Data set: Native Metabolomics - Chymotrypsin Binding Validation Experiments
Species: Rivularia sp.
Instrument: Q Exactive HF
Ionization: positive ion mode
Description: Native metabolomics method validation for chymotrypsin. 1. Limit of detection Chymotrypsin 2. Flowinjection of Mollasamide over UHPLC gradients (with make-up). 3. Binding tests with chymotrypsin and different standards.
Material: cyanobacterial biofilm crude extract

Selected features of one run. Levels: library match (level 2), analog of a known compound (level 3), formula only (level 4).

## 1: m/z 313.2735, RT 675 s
55.0549 10 C4H7+
57.0342 33 C3H5O+
57.0705 100 C4H9+
67.0548 19 C5H7+
69.0705 21 C5H9+
71.0861 77 C5H11+
79.0547 6 C6H7+
81.0704 28 C6H9+
83.0860 23 C6H11+
85.1017 45 C6H13+
89.0601 6
91.0546 6 C7H7+
93.0702 5 C7H9+
95.0859 41 C7H11+
97.1016 11 C7H13+
105.0702 5 C8H9+
109.1014 20 C8H13+
121.0649 8 C8H9O+ loss of C11H28O2
123.0806 5 C8H11O+ loss of C11H26O2
123.1170 7 C9H15+ loss of C10H22O3
257.2472 8 C16H33O2+ loss of C3H4O
313.2733 62 C19H37O3+ (precursor)
Interpretation: Composition C19H37O3+; not identified further. Class: Glycerolipids. Confidence 1.00.

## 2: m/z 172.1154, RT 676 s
57.0705 100 C4H9+ loss of C5H9NS
59.9909 32 CH2NS+ loss of C8H16
116.0530 19 C5H10NS+ loss of C4H8
Interpretation: C9H18NS+; most likely C9H17NS as [M+H]+. No structure assigned. Confidence 0.96.
Possible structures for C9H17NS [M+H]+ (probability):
- 1-isothiocyanato-2,4,4-trimethylpentane, CC(CN=C=S)CC(C)(C)C, p=0.14
- CC(C)CCCCCN=C=S (in silico), p=0.07
- 1-isothiocyanatooctane, CCCCCCCCN=C=S, p=0.05
- none of these, p=0.74

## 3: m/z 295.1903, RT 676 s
57.0706 4 C4H9+
67.0549 7 C5H7+
69.0705 6 C5H9+
79.0546 5 C6H7+
81.0703 14 C6H9+
83.0860 4 C6H11+
93.0703 6 C7H9+
95.0859 8 C7H11+
107.0858 6 C8H11+ loss of C9H16O4
109.0650 7 C7H9O+ loss of C10H18O3
111.0443 11 C6H7O2+ loss of C11H20O2
119.0856 6 C9H11+ loss of C8H16O4
121.1012 6 C9H13+ loss of C8H14O4
133.1013 5 C10H13+ loss of C7H14O4
135.1168 6 C10H15+ loss of C7H12O4
137.0597 100 C8H9O2+ loss of C9H18O2
147.1167 5 C11H15+ loss of C6H12O4
161.0961 5 C11H13O+ loss of C6H14O3
203.1796 5 C15H23+ loss of C2H4O4
231.1739 7
249.1852 5 C16H25O2+ loss of CH2O2
277.1802 11 C17H25O3+ loss of H2O
Interpretation: C17H27O4+; most likely C17H26O4 as [M+H]+. No structure assigned. Confidence 0.82.

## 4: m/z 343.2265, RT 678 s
67.0549 40 C5H7+
69.0704 33 C5H9+
79.0548 43 C6H7+
81.0705 52 C6H9+
91.0545 45 C7H7+
93.0703 86 C7H9+
95.0495 49 C6H7O+
95.0860 68 C7H11+
105.0702 82 C8H9+
107.0858 68 C8H11+
117.0701 46 C9H9+
119.0856 50 C9H11+
121.1013 32 C9H13+
131.0856 44 C10H11+
133.1011 40 C10H13+
143.0855 37 C11H11+
145.1012 100 C11H13+ loss of C11H18O3
151.0752 47 C9H11O2+ loss of C13H20O
157.1013 33 C12H13+ loss of C10H18O3
163.1117 46 C11H15O+ loss of C11H16O2
169.1011 35 C13H13+ loss of C9H18O3
343.2269 51 C22H31O3+ (precursor)
Interpretation: Composition C22H31O3+; not identified further. Confidence 1.00.

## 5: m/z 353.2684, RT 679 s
67.0548 73 C5H7+
69.0705 22 C5H9+
79.0548 46 C6H7+
81.0704 100 C6H9+
91.0547 19 C7H7+
93.0703 75 C7H9+
95.0859 72 C7H11+
105.0701 22 C8H9+
107.0858 58 C8H11+
109.1015 43 C8H13+
119.0858 24 C9H11+
121.1012 56 C9H13+
131.0856 32 C10H11+
133.1012 25 C10H13+
135.1170 41 C10H15+
145.1013 24 C11H13+
149.1325 30 C11H17+
159.1167 20 C12H15+ loss of C9H22O4
163.1483 28 C12H19+ loss of C9H18O4
173.1326 25 C13H17+ loss of C8H20O4
243.2109 31 C18H27+ loss of C3H10O4
261.2209 69
Interpretation: [M+H]+ of MG 18:3, C21H36O4. Confidence 0.93.

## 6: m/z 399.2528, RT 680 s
67.0548 12 C5H7+
69.0704 5 C5H9+
81.0704 6 C6H9+
93.0703 4 C7H9+
95.0495 8 C6H7O+
105.0703 6 C8H9+
109.1015 100 C8H13+
116.0343 6
119.0858 10 C9H11+
131.0853 5 C10H11+
135.0803 4 C9H11O+
145.0608 24
145.1012 5 C11H13+
147.0806 8 C10H11O+
159.0804 7 C11H11O+
173.0961 13 C12H13O+
201.1277 9 C14H17O+ loss of C11H18O3
211.1115 5 C15H15O+ loss of C10H20O3
229.1222 8 C15H17O2+ loss of C10H18O2
296.2950 5
340.1208 7
367.1076 8
Interpretation: C25H35O4+; most likely C25H34O4 as [M+H]+. No structure assigned. Class: Prenol lipids. Confidence 0.92.
Possible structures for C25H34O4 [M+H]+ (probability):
- Apo-12a(2)-fucoxanthinal, CC(C=O)=CC=CC=C(C)C=CC=C(C)C(=O)CC12OC1(C)CC(O)CC2(C)C, p=0.30
- CC(C=O)=CC=CC=C(C)C=CC=C(C)C(O)=CC(=O)C1(C)CC(O)CC1(C)C, p=0.17
- none of these, p=0.53

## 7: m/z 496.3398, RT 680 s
60.0814 7 C3H10N+
86.0969 23 C5H12N+
104.1073 76 C5H14NO+
124.9999 8 C2H6O4P+
184.0732 100 C5H15NO4P+
313.2734 3
478.3289 4
496.3390 5 C24H51NO7P+ (precursor)
Interpretation: [M+H]+ of LPC 16:0, C24H50NO7P (rule-based lipid annotation).

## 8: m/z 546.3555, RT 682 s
58.0659 3
60.0814 10 C3H10N+
71.0736 2
74.0970 5 C4H12N+
81.0704 2
86.0968 30 C5H12N+
104.1073 76 C5H14NO+
105.0701 4 C8H9+
125.0000 13 C2H6O4P+
184.0732 100 C5H15NO4P+
236.1490 12
459.3245 5 C25H48O5P+ loss of C3H5NO2
528.3502 4
546.3576 6 C28H53NO7P+ (precursor)
Interpretation: [M+H]+ of LPC 20:3, C28H52NO7P (rule-based lipid annotation). Double-bond position and branching are not determined.

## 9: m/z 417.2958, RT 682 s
57.0705 6 C4H9+
60.0451 15 C2H6NO+
67.0549 5 C5H7+
69.0706 8 C5H9+
71.0862 4 C5H11+
81.0704 6 C6H9+
83.0860 10 C6H11+
88.0397 4 C3H6NO2+
93.0703 11 C7H9+
95.0859 5 C7H11+
97.1013 6 C7H13+
105.0702 5 C8H9+
106.0502 46 C3H8NO3+
116.0345 19 C4H6NO3+
122.9629 10
123.0805 9 C8H11O+
145.0608 100 C5H9N2O3+
163.0715 8 C5H11N2O4+
237.2209 22
266.2474 9
381.2728 6
399.2866 6 C21H39N2O5+ loss of H2O
Interpretation: C21H41N2O6+; most likely C21H40N2O6 as [M+H]+. No structure assigned. Class: Carboxylic acids and derivatives. Confidence 0.97.
Possible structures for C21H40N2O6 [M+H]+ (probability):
- CCCCCCCCCCCCCC(O)CC(=O)NCC(=O)NC(CO)C(=O)O (in silico), p=0.15
- CC(C)CCCCCCCCCCC(O)CC(=O)NCC(=O)NC(CO)C(=O)O (in silico), p=0.06
- none of these, p=0.79

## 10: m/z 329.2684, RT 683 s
55.0549 33 C4H7+
57.0705 34 C4H9+
67.0549 52 C5H7+
69.0705 62 C5H9+
71.0861 21 C5H11+
79.0548 32 C6H7+
81.0704 87 C6H9+
83.0861 64 C6H11+
93.0703 55 C7H9+
95.0860 63 C7H11+
97.0653 28 C6H9O+
97.1016 40 C7H13+
107.0859 50 C8H11+
109.1015 35 C8H13+
121.1014 100 C9H13+
123.1170 27 C9H15+
135.1169 84 C10H15+ loss of C9H22O4
137.1327 16 C10H17+ loss of C9H20O4
149.1325 30 C11H17+ loss of C8H20O4
163.1483 16 C12H19+ loss of C7H18O4
219.2108 56 C16H27+ loss of C3H10O4
237.2210 23 C16H29O+ loss of C3H8O3
Interpretation: [M+H]+ of MG 16:1, C19H36O4. Confidence 0.97.

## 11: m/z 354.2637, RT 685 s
55.0549 37 C4H7+
67.0548 64 C5H7+
69.0704 100 C5H9+
79.0547 59 C6H7+
81.0340 33 C5H5O+
81.0703 71 C6H9+
91.0547 99 C7H7+
93.0702 60 C7H9+
95.0497 32 C6H7O+
95.0860 29 C7H11+
105.0702 86 C8H9+
107.0861 35 C8H11+
117.0701 61 C9H9+
119.0857 82 C9H11+
121.0649 39 C8H9O+
129.0699 33 C10H9+
131.0855 49 C10H11+
133.1011 41 C10H13+
135.0805 28 C9H11O+
143.0856 27 C11H11+
147.0802 43 C10H11O+
165.0915 36 C10H13O2+ loss of C10H23NO2
Interpretation: Composition C20H36NO4+; not identified further. Class: Fatty Acyls. Confidence 1.00.

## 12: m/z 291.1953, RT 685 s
55.0549 12 C4H7+
67.0548 44 C5H7+
69.0705 13 C5H9+
79.0548 18 C6H7+
81.0704 31 C6H9+
91.0547 16 C7H7+
93.0703 25 C7H9+ loss of C11H18O3
95.0495 100 C6H7O+ loss of C12H20O2
95.0860 18 C7H11+ loss of C11H16O3
105.0702 19 C8H9+ loss of C10H18O3
107.0494 11 C7H7O+ loss of C11H20O2
107.0858 15 C8H11+ loss of C10H16O3
109.0650 15 C7H9O+ loss of C11H18O2
119.0856 15 C9H11+ loss of C9H16O3
121.1012 10 C9H13+ loss of C9H14O3
131.0855 18 C10H11+ loss of C8H16O3
133.1012 12 C10H13+ loss of C8H14O3
145.1012 11 C11H13+ loss of C7H14O3
147.0804 9 C10H11O+ loss of C8H16O2
147.1169 11 C11H15+ loss of C7H12O3
273.1843 11
291.1955 31 C18H27O3+ (precursor)
Interpretation: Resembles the [M+H-H2O]+ spectrum of FA 18:3;O2 (m/z 293.2111); the precursor differs by -H2. Ion formula C18H27O3+. Treat the relationship as a lead only.

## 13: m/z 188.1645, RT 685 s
57.0705 45 C4H9+ loss of C6H13NO2
76.0399 30 C2H6NO2+ loss of C8H16
100.0759 3
132.1019 100 C6H14NO2+ loss of C4H8
149.0448 5
167.0553 12
188.1646 67 C10H22NO2+ (precursor)
Interpretation: C10H22NO2+; most likely C10H21NO2 as [M+H]+. No structure assigned. Class: Carboxylic acids and derivatives. Confidence 0.97.

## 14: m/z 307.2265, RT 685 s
55.0549 14 C4H7+
67.0549 23 C5H7+
69.0705 20 C5H9+
79.0547 19 C6H7+
81.0704 28 C6H9+
91.0546 15 C7H7+
93.0703 30 C7H9+
95.0859 24 C7H11+
105.0701 21 C8H9+
107.0858 16 C8H11+
109.0649 14 C7H9O+ loss of C12H22O2
119.0858 21 C9H11+ loss of C10H20O3
121.1014 23 C9H13+ loss of C10H18O3
131.0856 24 C10H11+ loss of C9H20O3
133.1012 19 C10H13+ loss of C9H18O3
137.0960 73 C9H13O+ loss of C10H18O2
145.1011 23 C11H13+ loss of C8H18O3
147.1167 14 C11H15+ loss of C8H16O3
159.1170 17 C12H15+ loss of C7H16O3
165.1273 100 C11H17O+ loss of C8H14O2
201.1637 28 C15H21+ loss of C4H10O3
307.2250 25 C19H31O3+ (precursor)
Interpretation: Composition C19H31O3+; not identified further. Confidence 0.99.

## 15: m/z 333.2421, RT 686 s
67.0548 51 C5H7+
69.0704 78 C5H9+
79.0548 46 C6H7+
81.0704 65 C6H9+
91.0547 55 C7H7+
93.0702 63 C7H9+
95.0859 49 C7H11+
101.0600 49 C5H9O2+
105.0702 77 C8H9+
107.0859 49 C8H11+
119.0857 100 C9H11+
131.0856 50 C10H11+
133.1012 62 C10H13+
143.0853 39 C11H11+ loss of C10H22O3
145.1012 46 C11H13+ loss of C10H20O3
147.0803 41 C10H11O+ loss of C11H22O2
147.1172 33 C11H15+ loss of C10H18O3
157.1013 35 C12H13+ loss of C9H20O3
161.0960 48 C11H13O+ loss of C10H20O2
171.1169 39 C13H15+ loss of C8H18O3
189.1637 54 C14H21+ loss of C7H12O3
301.2164 35 C20H29O2+ loss of CH4O
Interpretation: Composition C21H33O3+; not identified further. Confidence 1.00.

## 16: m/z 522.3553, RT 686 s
60.0814 8 C3H10N+
74.0970 2
86.0969 25 C5H12N+
104.1073 69 C5H14NO+
124.9999 9 C2H6O4P+
184.0732 100 C5H15NO4P+
236.1490 4
504.3434 3
522.3542 4 C26H53NO7P+ (precursor)
Interpretation: Fragments are those of a lysophosphatidylcholine. Mass fits LPC 18:1, C26H52NO7P, as [M+H]+. The chain is known only by its carbons and double bonds.

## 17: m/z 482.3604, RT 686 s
60.0814 6 C3H10N+
74.0970 4
86.0969 17 C5H12N+
104.1073 100 C5H14NO+
124.9999 9 C2H6O4P+
184.0733 19 C5H15NO4P+
482.3578 7 C24H53NO6P+ (precursor)
Interpretation: LPC O-16:0, C24H52NO6P, [M+H]+ (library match). Belongs to ether lysophosphatidylcholine.

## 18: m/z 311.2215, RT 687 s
55.0549 11 C4H7+
67.0548 13 C5H7+
69.0704 14 C5H9+
71.0861 13 C5H11+
79.0547 10 C6H7+
81.0704 16 C6H9+
83.0860 11 C6H11+
91.0546 10 C7H7+
93.0703 12 C7H9+
95.0859 14 C7H11+
97.1015 15 C7H13+
99.0807 9 C6H11O+
105.0701 10 C8H9+
107.0859 9 C8H11+
117.0700 7 C9H9+ loss of C9H22O4
119.0494 8 C8H7O+ loss of C10H24O3
121.0650 14 C8H9O+ loss of C10H22O3
121.1016 7 C9H13+ loss of C9H18O4
123.0808 9 C8H11O+ loss of C10H20O3
125.0962 11 C8H13O+ loss of C10H18O3
275.2005 7 C18H27O2+ loss of 2 H2O
293.2109 100 C18H29O3+ loss of H2O
Interpretation: Composition C18H31O4+; not identified further. Confidence 1.00.

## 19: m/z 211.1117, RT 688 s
55.0549 9 C4H7+ loss of C11H8O
67.0548 12 C5H7+ loss of C10H8O
81.0340 26 C5H5O+ loss of C10H10
81.0704 14 C6H9+ loss of C9H6O
83.0860 10
91.0547 38 C7H7+ loss of C8H8O
95.0496 9 C6H7O+ loss of C9H8
95.0859 13 C7H11+ loss of C8H4O
105.0701 14 C8H9+ loss of C7H6O
129.0701 11 C10H9+ loss of C5H6O
141.0699 22 C11H9+ loss of C4H6O
153.0695 10 C12H9+ loss of C3H6O
155.0855 33 C12H11+ loss of C3H4O
167.0855 9 C13H11+ loss of C2H4O
168.0934 15 C13H12+•
169.1011 33 C13H13+ loss of C2H2O
178.0775 15 C14H10+•
182.0727 13 C13H10O+•
183.1170 27 C14H15+ loss of CO
193.1012 19 C15H13+ loss of H2O
196.0884 12 C14H12O+•
211.1119 100 C15H15O+ (precursor)
Interpretation: Composition C15H15O+; not identified further. Confidence 0.99.

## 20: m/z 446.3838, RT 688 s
57.0342 2 C3H5O+
57.0705 11 C4H9+
58.0658 16 C3H8N+
59.0736 4
60.0814 8 C3H10N+
69.0705 1
71.0861 8 C5H11+
74.0971 1
75.0446 4 C3H7O2+
84.0815 1
85.0289 2 C4H5O2+
85.1017 5 C6H13+
87.0445 3 C4H7O2+
105.0548 1 C4H9O3+
131.0703 1 C6H11O3+
144.1019 3 C7H14NO2+
162.1123 1 C7H16NO3+
218.1383 1 C10H20NO4+
236.1490 2 C10H22NO5+
446.3833 100 C25H52NO5+ (precursor)
Interpretation: Composition C25H52NO5+; not identified further. Confidence 0.95.

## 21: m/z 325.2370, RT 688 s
67.0548 19 C5H7+
69.0705 22 C5H9+
71.0861 41 C5H11+
79.0548 18 C6H7+
81.0704 37 C6H9+
91.0547 17 C7H7+
93.0703 24 C7H9+
95.0859 32 C7H11+
99.0808 35 C6H11O+
105.0702 24 C8H9+
107.0858 19 C8H11+
109.0651 30 C7H9O+
119.0857 21 C9H11+
121.1013 16 C9H13+
131.0856 17 C10H11+ loss of C9H22O4
145.1012 19 C11H13+ loss of C8H20O4
165.1273 100 C11H17O+ loss of C8H16O3
181.1586 23 C12H21O+ loss of C7H12O3
209.1163 20
261.2208 37
289.2167 47 C19H29O2+ loss of 2 H2O
307.2272 78 C19H31O3+ loss of H2O
Interpretation: C19H33O4+; most likely C19H32O4 as [M+H]+. No structure assigned. Confidence 0.92.

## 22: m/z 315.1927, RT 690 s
67.0549 10 C5H7+
79.0548 7 C6H7+
81.0704 13 C6H9+
91.0547 8 C7H7+
93.0703 10 C7H9+
105.0702 9 C8H9+
117.0700 10 C9H9+ loss of C9H19NaO3
119.0857 9 C9H11+ loss of C9H17NaO3
129.0700 10 C10H9+ loss of C8H19NaO3
131.0857 16 C10H11+ loss of C8H17NaO3
143.0856 12 C11H11+ loss of C7H17NaO3
145.1013 9 C11H13+ loss of C7H15NaO3
157.1012 12 C12H13+ loss of C6H15NaO3
167.0705 8 C9H11O3+ loss of C9H17Na
171.1168 10 C13H15+ loss of C5H13NaO3
182.0937 59 C10H14O3+•
185.1325 8 C14H17+ loss of C4H11NaO3
187.1117 60 C13H15O+ loss of C5H13NaO2
199.1114 11
213.1275 7 C15H17O+ loss of C3H11NaO2
241.1947 10 C18H25+ loss of H3NaO3
315.1945 100 C18H28NaO3+ (precursor)
Interpretation: Composition C18H28NaO3+; not identified further. Another ion of the same compound would help confirm this. Confidence 0.98.

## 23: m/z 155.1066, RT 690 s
55.0185 3
55.0549 8 C4H7+ loss of C5H8O2
57.0341 5 C3H5O+ loss of C6H10O
57.0705 11 C4H9+ loss of C5H6O2
67.0548 26 C5H7+ loss of C4H8O2
68.9977 25 C3HO2+ loss of C6H14
69.0705 12 C5H9+ loss of C4H6O2
71.0133 72 C3H3O2+ loss of C6H12
71.0497 6 C4H7O+ loss of C5H8O
71.0860 3 C5H11+ loss of C4H4O2
81.0340 8 C5H5O+ loss of C4H10O
81.0704 6 C6H9+ loss of C3H6O2
83.0861 4 C6H11+ loss of C3H4O2
85.0289 4 C4H5O2+ loss of C5H10
93.0701 3
95.0495 4 C6H7O+ loss of C3H8O
95.0859 7 C7H11+ loss of C2H4O2
99.0444 27 C5H7O2+ loss of C4H8
109.1014 6 C8H13+ loss of CH2O2
113.0599 35 C6H9O2+ loss of C3H6
127.0756 3
155.1069 100 C9H15O2+ (precursor)
Interpretation: Composition C9H15O2+; not identified further. Confidence 0.99.

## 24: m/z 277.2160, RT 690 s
55.0549 19 C4H7+
57.0705 29 C4H9+
67.0548 36 C5H7+
69.0705 29 C5H9+
79.0548 54 C6H7+ loss of C12H22O2
81.0704 47 C6H9+ loss of C12H20O2
91.0547 28 C7H7+ loss of C11H22O2
93.0703 100 C7H9+ loss of C11H20O2
95.0859 33 C7H11+ loss of C11H18O2
105.0702 42 C8H9+ loss of C10H20O2
107.0858 56 C8H11+ loss of C10H18O2
119.0857 45 C9H11+ loss of C9H18O2
121.1013 50 C9H13+ loss of C9H16O2
130.1591 61
131.0855 17 C10H11+ loss of C8H18O2
133.1012 43 C10H13+ loss of C8H16O2
135.1169 39 C10H15+ loss of C8H14O2
147.1168 35 C11H15+ loss of C7H14O2
149.1325 23 C11H17+ loss of C7H12O2
161.1323 16 C12H17+ loss of C6H12O2
175.1117 18 C12H15O+ loss of C6H14O
277.2159 50 C18H29O2+ (precursor)
Interpretation: Composition C18H29O2+; not identified further. Confidence 1.00.

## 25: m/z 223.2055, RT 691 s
55.0185 9 C3H3O+ loss of C12H24
55.0549 14 C4H7+ loss of C11H20O
57.0341 32 C3H5O+ loss of C12H22
57.0705 11 C4H9+ loss of C11H18O
67.0548 36 C5H7+ loss of C10H20O
69.0705 16 C5H9+ loss of C10H18O
81.0704 69 C6H9+ loss of C9H18O
83.0860 13 C6H11+ loss of C9H16O
85.1016 22 C6H13+ loss of C9H14O
93.0703 13 C7H9+ loss of C8H18O
95.0859 39 C7H11+ loss of C8H16O
97.1016 12 C7H13+ loss of C8H14O
107.0858 11 C8H11+ loss of C7H16O
109.1015 12 C8H13+ loss of C7H14O
113.0963 21 C7H13O+ loss of C8H14
121.1013 19 C9H13+ loss of C6H14O
123.1169 21 C9H15+ loss of C6H12O
125.0962 16 C8H13O+ loss of C7H14
135.1167 9 C10H15+ loss of C5H12O
141.1273 100 C9H17O+ loss of C6H10
181.1012 13
223.2053 37 C15H27O+ (precursor)
Interpretation: Composition C15H27O+; not identified further. Confidence 1.00.
